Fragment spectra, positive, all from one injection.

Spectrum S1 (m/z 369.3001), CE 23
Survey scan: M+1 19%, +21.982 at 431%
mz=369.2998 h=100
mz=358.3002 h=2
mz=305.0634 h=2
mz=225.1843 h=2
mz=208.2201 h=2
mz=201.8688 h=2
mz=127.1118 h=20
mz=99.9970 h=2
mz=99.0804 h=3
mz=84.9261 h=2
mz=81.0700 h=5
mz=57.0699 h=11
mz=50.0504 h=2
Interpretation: Composition C22H41O4+; not identified further. Likely class: Fatty Acyls. Possibly formed in the source. Retention 22.0 min.
Fragment ions: 369.2998 precursor; 225.1843 C14H25O2+; 127.1118 C8H15O+; 99.0804 C6H11O+; 81.0700 C6H9+; 57.0699 C4H9+

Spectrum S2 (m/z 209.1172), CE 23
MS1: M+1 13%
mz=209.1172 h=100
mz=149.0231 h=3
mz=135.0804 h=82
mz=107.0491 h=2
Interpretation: Composition C12H17O3+; not identified further. Retention 22.0 min.
Fragment ions: 209.1172 precursor; 135.0804 C9H11O+

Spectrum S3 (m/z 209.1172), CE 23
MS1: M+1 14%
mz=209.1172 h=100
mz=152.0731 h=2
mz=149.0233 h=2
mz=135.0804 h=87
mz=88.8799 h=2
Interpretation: Composition C12H17O3+; not identified further. Retention 22.2 min.
Fragment ions: 209.1172 precursor; 135.0804 C9H11O+

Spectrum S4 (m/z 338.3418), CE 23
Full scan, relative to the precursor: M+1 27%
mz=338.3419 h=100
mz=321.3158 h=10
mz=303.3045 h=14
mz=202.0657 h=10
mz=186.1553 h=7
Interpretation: Composition C22H44NO+; not identified further. Retention 22.3 min.
Fragment ions: 338.3419 precursor; 321.3158 C22H41O+; 303.3045 C22H39+

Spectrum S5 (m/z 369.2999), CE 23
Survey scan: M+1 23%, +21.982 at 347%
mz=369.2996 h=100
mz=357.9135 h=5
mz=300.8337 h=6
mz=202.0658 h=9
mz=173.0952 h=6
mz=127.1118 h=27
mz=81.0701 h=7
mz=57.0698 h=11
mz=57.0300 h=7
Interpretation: Composition C22H41O4+; not identified further. Retention 22.4 min.
Fragment ions: 369.2996 precursor; 173.0952 C12H13O+; 127.1118 C8H15O+; 81.0701 C6H9+; 57.0698 C4H9+

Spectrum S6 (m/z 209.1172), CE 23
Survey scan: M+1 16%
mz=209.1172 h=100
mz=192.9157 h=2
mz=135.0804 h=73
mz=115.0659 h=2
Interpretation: Composition C12H17O3+; not identified further. Retention 22.5 min.
Fragment ions: 209.1172 precursor; 135.0804 C9H11O+

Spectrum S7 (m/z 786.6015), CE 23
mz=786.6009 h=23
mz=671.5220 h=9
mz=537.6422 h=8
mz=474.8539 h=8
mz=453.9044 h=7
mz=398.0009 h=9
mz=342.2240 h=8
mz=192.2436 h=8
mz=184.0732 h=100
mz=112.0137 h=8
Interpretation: Fragments are those of a phosphatidylcholine. Mass fits PC 36:2, C44H84NO8P, as [M+H]+. Only the total of carbons and double bonds is known. Retention 22.6 min.
Fragment ions: 786.6009 precursor; 184.0732 C5H15NO4P+

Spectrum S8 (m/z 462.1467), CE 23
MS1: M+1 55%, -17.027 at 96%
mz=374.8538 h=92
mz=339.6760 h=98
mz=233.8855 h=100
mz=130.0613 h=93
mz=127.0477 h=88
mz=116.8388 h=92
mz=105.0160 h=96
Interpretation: Unassigned. Retention 22.6 min.

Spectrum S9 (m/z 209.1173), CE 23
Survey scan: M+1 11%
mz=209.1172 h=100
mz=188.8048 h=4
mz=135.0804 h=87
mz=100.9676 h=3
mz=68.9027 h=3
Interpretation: Composition C12H17O3+; not identified further. Retention 22.7 min.
Fragment ions: 209.1172 precursor; 135.0804 C9H11O+

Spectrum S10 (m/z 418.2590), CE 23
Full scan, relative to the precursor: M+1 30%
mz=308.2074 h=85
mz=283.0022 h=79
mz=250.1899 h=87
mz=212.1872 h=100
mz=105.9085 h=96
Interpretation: No confident match or formula. Retention 22.8 min.

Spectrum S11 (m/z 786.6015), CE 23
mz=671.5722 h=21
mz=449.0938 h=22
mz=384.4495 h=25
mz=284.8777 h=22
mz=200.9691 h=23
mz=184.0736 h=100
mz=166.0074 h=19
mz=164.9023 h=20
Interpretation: phosphatidylcholine; PC 36:2; C44H84NO8P; [M+H]+. Retention 22.8 min.
Fragment ions: 671.5722 C40H80O5P+; 184.0736 C5H15NO4P+

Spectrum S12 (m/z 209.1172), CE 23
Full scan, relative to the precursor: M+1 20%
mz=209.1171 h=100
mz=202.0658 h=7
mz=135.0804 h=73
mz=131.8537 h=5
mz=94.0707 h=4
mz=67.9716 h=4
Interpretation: Composition C12H17O3+; not identified further. Retention 23.4 min.
Fragment ions: 209.1171 precursor; 135.0804 C9H11O+

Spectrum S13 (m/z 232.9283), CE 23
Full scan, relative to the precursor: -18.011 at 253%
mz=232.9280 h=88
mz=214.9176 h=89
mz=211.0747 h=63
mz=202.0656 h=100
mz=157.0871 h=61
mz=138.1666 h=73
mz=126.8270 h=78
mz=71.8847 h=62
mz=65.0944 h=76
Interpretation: Not annotated. Retention 23.6 min.

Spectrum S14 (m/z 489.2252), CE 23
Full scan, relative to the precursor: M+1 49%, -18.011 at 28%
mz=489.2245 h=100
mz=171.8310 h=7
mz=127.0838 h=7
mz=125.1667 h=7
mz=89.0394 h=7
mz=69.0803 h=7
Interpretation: No confident match or formula. Retention 23.6 min.

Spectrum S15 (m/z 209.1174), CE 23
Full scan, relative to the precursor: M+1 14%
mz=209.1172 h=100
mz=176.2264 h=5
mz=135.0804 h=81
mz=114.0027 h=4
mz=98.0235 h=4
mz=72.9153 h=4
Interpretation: Composition C12H17O3+; not identified further. Retention 24.0 min.
Fragment ions: 209.1172 precursor; 135.0804 C9H11O+
Possible structures for C12H16O3 [M+H]+ (probability): 10% ethyl 2-(4-methoxyphenyl)propanoate, CCOC(=O)C(C)c1ccc(OC)cc1; 90% something else

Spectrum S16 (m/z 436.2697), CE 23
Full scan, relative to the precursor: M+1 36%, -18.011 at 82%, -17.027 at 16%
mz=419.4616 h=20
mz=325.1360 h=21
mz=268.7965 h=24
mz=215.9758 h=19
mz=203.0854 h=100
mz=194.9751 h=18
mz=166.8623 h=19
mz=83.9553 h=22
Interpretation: No annotation. Retention 24.1 min.

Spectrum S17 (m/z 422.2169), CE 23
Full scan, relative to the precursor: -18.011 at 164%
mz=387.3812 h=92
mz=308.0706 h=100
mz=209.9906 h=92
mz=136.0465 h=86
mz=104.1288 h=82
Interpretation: Unassigned. Retention 24.1 min.

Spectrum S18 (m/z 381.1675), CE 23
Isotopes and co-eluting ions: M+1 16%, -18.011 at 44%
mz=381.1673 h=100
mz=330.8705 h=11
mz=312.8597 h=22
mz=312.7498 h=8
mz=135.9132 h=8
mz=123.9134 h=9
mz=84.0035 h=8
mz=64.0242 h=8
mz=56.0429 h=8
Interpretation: Unknown. Retention 24.5 min.

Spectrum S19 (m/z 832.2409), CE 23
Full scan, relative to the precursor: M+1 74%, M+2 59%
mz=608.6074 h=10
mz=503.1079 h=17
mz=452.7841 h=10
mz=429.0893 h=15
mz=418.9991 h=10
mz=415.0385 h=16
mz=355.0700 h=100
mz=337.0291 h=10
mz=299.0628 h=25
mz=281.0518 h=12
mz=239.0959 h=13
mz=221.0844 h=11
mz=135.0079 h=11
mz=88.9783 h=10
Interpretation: Unassigned. Retention 24.5 min.

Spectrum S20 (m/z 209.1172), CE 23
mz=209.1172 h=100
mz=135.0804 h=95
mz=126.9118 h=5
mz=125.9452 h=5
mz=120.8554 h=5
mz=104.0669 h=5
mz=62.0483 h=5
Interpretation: Composition C12H17O3+; not identified further. Retention 25.0 min.
Fragment ions: 209.1172 precursor; 135.0804 C9H11O+

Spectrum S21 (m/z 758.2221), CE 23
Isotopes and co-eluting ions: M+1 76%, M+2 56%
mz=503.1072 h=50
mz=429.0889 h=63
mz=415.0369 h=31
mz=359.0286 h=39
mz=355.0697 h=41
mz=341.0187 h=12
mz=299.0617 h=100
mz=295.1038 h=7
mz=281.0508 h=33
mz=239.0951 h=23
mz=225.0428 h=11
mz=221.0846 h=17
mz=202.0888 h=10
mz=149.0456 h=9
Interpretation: Unknown. Retention 25.4 min.

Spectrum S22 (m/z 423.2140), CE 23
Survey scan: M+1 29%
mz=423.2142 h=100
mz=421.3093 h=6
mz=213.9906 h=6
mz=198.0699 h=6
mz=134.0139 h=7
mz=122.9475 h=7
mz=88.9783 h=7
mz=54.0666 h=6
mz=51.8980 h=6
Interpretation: No confident match or formula. Retention 25.9 min.

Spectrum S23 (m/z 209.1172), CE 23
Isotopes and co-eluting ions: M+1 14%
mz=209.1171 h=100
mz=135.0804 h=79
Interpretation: Composition C12H17O3+; not identified further. Retention 26.5 min.
Fragment ions: 209.1171 precursor; 135.0804 C9H11O+

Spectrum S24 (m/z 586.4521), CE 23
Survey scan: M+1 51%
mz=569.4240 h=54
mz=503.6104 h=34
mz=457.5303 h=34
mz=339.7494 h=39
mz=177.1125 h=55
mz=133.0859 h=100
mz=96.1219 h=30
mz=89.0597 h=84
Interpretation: Ion C29H64NO10+, likely [M+NH4]+ of C29H60O10; structure open. Likely class: Organooxygen compounds. Retention 26.5 min.
Fragment ions: 177.1125 C8H17O4+; 133.0859 C6H13O3+; 89.0597 C4H9O2+
Possible structures for C29H60O10 [M+NH4]+ (probability): 45% CCCCCCCCCCCOCCOCCOCCOCCOCCOCCOCCOCCOCCO; 55% something else

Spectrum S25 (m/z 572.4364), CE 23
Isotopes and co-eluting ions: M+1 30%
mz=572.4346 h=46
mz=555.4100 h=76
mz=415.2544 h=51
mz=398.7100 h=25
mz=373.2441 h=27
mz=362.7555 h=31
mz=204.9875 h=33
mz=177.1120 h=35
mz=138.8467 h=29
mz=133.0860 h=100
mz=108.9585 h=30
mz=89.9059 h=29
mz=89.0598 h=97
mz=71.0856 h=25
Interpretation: Ion C28H62NO10+, likely [M+NH4]+ of C28H58O10; structure open. Likely class: Organooxygen compounds. Retention 26.6 min.
Fragment ions: 572.4346 precursor; 555.4100 C28H59O10+; 415.2544 C18H39O10+; 177.1120 C8H17O4+; 133.0860 C6H13O3+; 89.0598 C4H9O2+; 71.0856 C5H11+
Possible structures for C28H58O10 [M+NH4]+ (probability): 55% CCCCCCCCCCOCCOCCOCCOCCOCCOCCOCCOCCOCCO; 4% CC(C)CCCCCCCOCCOCCOCCOCCOCCOCCOCCOCCOCCO; 41% something else

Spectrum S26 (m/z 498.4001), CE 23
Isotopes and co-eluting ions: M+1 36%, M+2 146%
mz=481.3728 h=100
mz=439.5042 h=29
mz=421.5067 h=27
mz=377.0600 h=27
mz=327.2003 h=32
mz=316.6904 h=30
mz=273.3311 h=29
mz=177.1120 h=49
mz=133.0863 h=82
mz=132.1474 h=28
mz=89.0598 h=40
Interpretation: Ion C25H56NO8+, likely [M+NH4]+ of C25H52O8; structure open. Likely class: Organooxygen compounds. Retention 26.7 min.
Fragment ions: 481.3728 C25H53O8+; 327.2003 C14H31O8+; 177.1120 C8H17O4+; 133.0863 C6H13O3+; 89.0598 C4H9O2+
Possible structures for C25H52O8 [M+NH4]+ (probability): 51% CCCCCCCCCCCOCCOCCOCCOCCOCCOCCOCCO; 49% something else

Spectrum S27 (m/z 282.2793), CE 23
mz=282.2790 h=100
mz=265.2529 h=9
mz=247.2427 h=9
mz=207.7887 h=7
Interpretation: Composition C18H36NO+; not identified further. Retention 26.9 min.
Fragment ions: 282.2790 precursor; 265.2529 C18H33O+; 247.2427 C18H31+

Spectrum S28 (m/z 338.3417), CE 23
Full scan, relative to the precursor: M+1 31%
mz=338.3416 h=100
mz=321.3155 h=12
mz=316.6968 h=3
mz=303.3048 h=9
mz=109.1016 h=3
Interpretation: Composition C22H44NO+; not identified further. Retention 27.0 min.
Fragment ions: 338.3416 precursor; 321.3155 C22H41O+; 303.3048 C22H39+; 109.1016 C8H13+

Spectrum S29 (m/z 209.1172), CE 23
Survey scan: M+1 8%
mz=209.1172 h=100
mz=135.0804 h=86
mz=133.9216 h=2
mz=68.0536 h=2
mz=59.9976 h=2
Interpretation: Composition C12H17O3+; not identified further. Retention 27.0 min.
Fragment ions: 209.1172 precursor; 135.0804 C9H11O+

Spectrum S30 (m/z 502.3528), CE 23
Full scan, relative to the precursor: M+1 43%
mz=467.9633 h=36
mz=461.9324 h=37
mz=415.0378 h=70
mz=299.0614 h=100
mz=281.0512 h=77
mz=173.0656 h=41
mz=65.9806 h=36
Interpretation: Not annotated. Retention 27.0 min.

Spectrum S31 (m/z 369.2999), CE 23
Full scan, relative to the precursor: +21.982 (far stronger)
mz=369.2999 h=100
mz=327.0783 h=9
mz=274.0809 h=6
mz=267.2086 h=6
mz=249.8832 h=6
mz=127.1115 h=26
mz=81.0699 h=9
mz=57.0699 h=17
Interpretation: Composition C22H41O4+; not identified further. Retention 27.1 min.
Fragment ions: 369.2999 precursor; 127.1115 C8H15O+; 81.0699 C6H9+; 57.0699 C4H9+

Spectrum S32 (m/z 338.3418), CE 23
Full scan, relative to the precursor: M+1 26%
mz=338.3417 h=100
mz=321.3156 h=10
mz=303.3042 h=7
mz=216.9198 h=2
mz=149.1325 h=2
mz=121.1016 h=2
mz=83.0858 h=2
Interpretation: Composition C22H44NO+; not identified further. Retention 27.2 min.
Fragment ions: 338.3417 precursor; 321.3156 C22H41O+; 303.3042 C22H39+; 149.1325 C11H17+; 121.1016 C9H13+; 83.0858 C6H11+

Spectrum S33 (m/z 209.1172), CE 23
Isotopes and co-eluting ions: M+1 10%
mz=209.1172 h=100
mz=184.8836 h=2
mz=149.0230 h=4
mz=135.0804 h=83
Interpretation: Composition C12H17O3+; not identified further. Retention 27.2 min.
Fragment ions: 209.1172 precursor; 135.0804 C9H11O+

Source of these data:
Sample origin: Homo sapiens
MS platform: Thermo Orbitrap Exploris 240
Strain: HFF-hTERT fibroblasts
Material: cultured fibroblast cells
Treatment: HCMV infection (TB40/E-GFP)
Time: 24 hours post infection
Data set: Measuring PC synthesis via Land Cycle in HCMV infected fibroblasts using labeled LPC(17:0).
